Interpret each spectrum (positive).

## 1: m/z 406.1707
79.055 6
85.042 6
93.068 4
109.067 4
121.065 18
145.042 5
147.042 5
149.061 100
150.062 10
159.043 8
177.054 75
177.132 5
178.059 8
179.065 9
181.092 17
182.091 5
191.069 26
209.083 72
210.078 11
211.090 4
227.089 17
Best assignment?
The ion is C17H28NO10+. Confidence 0.97. Eluted at 3.7 min.
Peaks:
227.089 C11H15O5+ (C6H13NO5 lost)
210.078 C10H12NO4+ (C7H16O6 lost)
191.069 C11H11O3+
177.054 C10H9O3+
159.043 C10H7O2+
149.061 C9H9O2+
147.042 C9H7O2+
121.065 C8H9O+
79.055 C6H7+

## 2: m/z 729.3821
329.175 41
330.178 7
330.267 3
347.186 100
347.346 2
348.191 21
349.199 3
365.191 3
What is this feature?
The ion is C40H57O12+. Confidence 0.91. Eluted at 7.5 min.
Peaks:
347.186 C20H27O5+
329.175 C20H25O4+

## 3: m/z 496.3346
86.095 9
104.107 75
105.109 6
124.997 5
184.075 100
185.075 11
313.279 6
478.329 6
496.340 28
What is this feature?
The ion is C24H51NO7P+. Likely class: Glycerophospholipids. Confidence 0.99. Eluted at 16.2 min.
Peaks:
496.340 C24H51NO7P+ (precursor)
478.329 C24H49NO6P+ (H2O lost)
104.107 C5H14NO+
86.095 C5H12N+

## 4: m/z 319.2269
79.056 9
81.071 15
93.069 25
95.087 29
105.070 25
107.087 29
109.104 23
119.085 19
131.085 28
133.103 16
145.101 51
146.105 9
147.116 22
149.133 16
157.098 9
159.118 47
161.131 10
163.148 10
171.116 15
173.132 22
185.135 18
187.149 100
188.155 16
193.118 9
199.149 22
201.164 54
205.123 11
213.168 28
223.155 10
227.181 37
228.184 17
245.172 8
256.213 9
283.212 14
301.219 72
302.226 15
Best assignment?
The ion is C20H31O3+. Confidence 1.00. Eluted at 18.3 min.
Peaks:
301.219 C20H29O2+ (H2O lost)
227.181 C17H23+ (C3H8O3 lost)
205.123 C13H17O2+ (C7H14O lost)
201.164 C15H21+ (C5H10O3 lost)
199.149 C15H19+ (C5H12O3 lost)
187.149 C14H19+ (C6H12O3 lost)
173.132 C13H17+ (C7H14O3 lost)
171.116 C13H15+ (C7H16O3 lost)
163.148 C12H19+ (C8H12O3 lost)
161.131 C12H17+ (C8H14O3 lost)
159.118 C12H15+ (C8H16O3 lost)
149.133 C11H17+ (C9H14O3 lost)
147.116 C11H15+ (C9H16O3 lost)
145.101 C11H13+ (C9H18O3 lost)
131.085 C10H11+ (C10H20O3 lost)
119.085 C9H11+
107.087 C8H11+
105.070 C8H9+
95.087 C7H11+
93.069 C7H9+
81.071 C6H9+
79.056 C6H7+

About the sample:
Species: Eremophila glabra
MS platform: micrOTOF-Q II
This injection: material: leaf extract; phylogenetic clade: h14; setting: eremean
Dataset: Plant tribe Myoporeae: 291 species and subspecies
